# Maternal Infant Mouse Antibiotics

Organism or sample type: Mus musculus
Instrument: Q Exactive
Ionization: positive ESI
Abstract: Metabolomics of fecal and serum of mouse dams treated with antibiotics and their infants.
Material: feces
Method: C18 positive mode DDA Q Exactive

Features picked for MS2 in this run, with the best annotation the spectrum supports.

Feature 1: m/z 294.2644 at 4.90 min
57.0704|17[C4H9+] 69.0703|6[C5H9+] 71.0859|35[C5H11+] 81.0701|5[C6H9+] 83.0858|4
85.1014|20[C6H13+] 89.0599|100 90.0632|4 95.0857|7[C7H11+] 107.0704|5[C4H11O3+]
107.0857|5[C8H11+] 109.0650|4[C7H9O+] 109.1014|7[C8H13+] 121.1014|5[C9H13+] 123.1170|5[C9H15+]
133.0861|27 151.0967|68[C6H15O4+] 152.1000|5 191.1796|4[C14H23+] 253.2278|14
277.2165|10 277.2376|19[C15H33O4+]
ID: C15H36NO4+; most likely C15H32O4 as [M+NH4]+. No structure assigned. Confidence 0.96.
Ranked candidates for C15H32O4 [M+NH4]+: 2-[2-(2-nonoxyethoxy)ethoxy]ethanol, CCCCCCCCCOCCOCCOCCO: 0.49; 2-[2-[2-(7-methyloctoxy)ethoxy]ethoxy]ethanol, CC(C)CCCCCCOCCOCCOCCO: 0.04; 2-[2-[2-(6-methyloctoxy)ethoxy]ethoxy]ethanol, CCC(C)CCCCCOCCOCCOCCO: 0.04; other: 0.43

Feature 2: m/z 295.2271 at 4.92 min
57.0705|23[C4H9+] 67.0547|15[C5H7+] 69.0703|33[C5H9+] 71.0859|28[C5H11+] 81.0702|27[C6H9+]
83.0858|19[C6H11+] 85.0650|15[C5H9O+] 89.0599|52 95.0857|36[C7H11+] 107.0857|20[C8H11+]
109.0650|17[C7H9O+] 109.1014|40[C8H13+] 121.1014|33[C9H13+] 123.1170|26[C9H15+] 135.1170|21[C10H15+]
149.1328|15[C11H17+] 151.0968|31 161.1328|14[C12H17+] 191.1796|30[C14H23+] 253.2278|23
277.2166|32[C18H29O2+] 295.2272|100[C18H31O3+ precursor]
ID: The ion is C18H31O3+. Confidence 1.00.

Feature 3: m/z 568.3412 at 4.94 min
60.0813|8[C3H10N+] 69.0703|3 81.0702|3 86.0966|28[C5H12N+] 87.0443|3
89.0599|9 93.0701|2 95.0857|4 97.0649|3 99.0443|2
103.0390|3 104.1071|96[C5H14NO+] 105.1105|5 107.0856|2 109.1013|4
123.0807|6[C8H11O+] 123.1171|2 125.0001|10[C2H6O4P+] 133.0863|5 184.0736|100[C5H15NO4P+]
185.0772|5 253.2277|7
ID: Level 3: LPC 22:6 | C30H50NO7P | [M+H]+. Double-bond position and branching are not determined.

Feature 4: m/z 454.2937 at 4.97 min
57.0340|6[C3H5O+] 57.0704|20[C4H9+] 67.0547|6[C5H7+] 69.0703|12[C5H9+] 71.0859|16[C5H11+]
81.0702|11[C6H9+] 83.0858|12[C6H11+] 85.1014|10[C6H13+] 89.0599|30[C4H9O2+] 95.0857|16[C7H11+]
97.1013|9[C7H13+] 109.1014|12[C8H13+] 121.1013|5[C9H13+] 123.1171|6[C9H15+] 125.0963|5[C8H13O+]
133.0862|23[C6H13O3+] 199.1695|36[C12H23O2+] 239.1493|25 282.2796|57[C18H36NO+] 283.2830|13
313.2742|100[C19H37O3+] 314.2776|23
ID: lysophosphatidylethanolamine; LPE 16:0; C21H44NO7P; [M+H]+. The spectrum gives chain length, not branching or attachment site.

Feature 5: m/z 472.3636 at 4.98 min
60.0813|21[C3H10N+] 69.0703|24[C5H9+] 81.0702|34[C6H9+] 83.0858|19[C6H11+] 85.0287|100[C4H5O2+]
95.0857|51[C7H11+] 97.0650|24[C6H9O+] 97.1013|15[C7H13+] 99.0443|19[C5H7O2+] 99.0806|13[C6H11O+]
107.0857|23[C8H11+] 109.0650|14[C7H9O+] 109.1014|54[C8H13+] 111.0807|16[C7H11O+] 113.0599|16[C6H9O2+]
121.1015|27[C9H13+] 123.0807|37[C8H11O+] 123.1171|33[C9H15+] 125.0963|14[C8H13O+] 135.1171|24[C10H15+]
137.0963|14[C9H13O+] 472.3642|27[C26H50NO6+ precursor]
ID: CAR 19:1;O2, C26H49NO6, [M+H]+; acylcarnitine by its class-specific fragments. Only the carbons, unsaturation and extra oxygens of the chain are known.

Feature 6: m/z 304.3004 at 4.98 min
58.0657|19[C3H8N+] 69.0703|1 91.0544|56[C7H7+] 92.0577|4 199.1695|1
212.2376|28[C14H30N+] 213.2410|4 304.3004|100[C21H38N+ precursor]
ID: The ion is C21H38N+. Confidence 1.00.

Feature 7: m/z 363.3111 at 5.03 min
55.0548|11[C4H7+] 57.0705|24[C4H9+] 67.0547|9[C5H7+] 69.0703|37[C5H9+] 71.0496|8[C4H7O+]
71.0859|9[C5H11+] 81.0702|21[C6H9+] 83.0858|34[C6H11+] 85.0650|10[C5H9O+] 89.0599|92
95.0857|21[C7H11+] 97.1014|34[C7H13+] 109.1014|26[C8H13+] 111.1170|17[C8H15+] 121.1014|8[C9H13+]
123.0806|7[C8H11O+] 123.1171|14[C9H15+] 125.1326|8[C9H17+] 133.0862|35 151.0968|100[C6H15O4+]
152.1002|8 197.1903|39[C13H25O+]
ID: C20H43O5+; most likely C20H42O5 as [M+H]+. No structure assigned. Confidence 0.97.

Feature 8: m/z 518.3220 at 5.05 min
86.0967|16[C5H12N+] 104.1071|100[C5H14NO+] 105.1105|5 146.9820|12[C2H5NaO4P+] 184.0736|2
313.2742|4[C19H37O3+] 459.2489|11[C21H41NaO7P+] 460.2524|3 518.3225|2[C24H50NNaO7P+ precursor]
ID: LPC 16:0, C24H50NO7P, [M+Na]+ (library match).
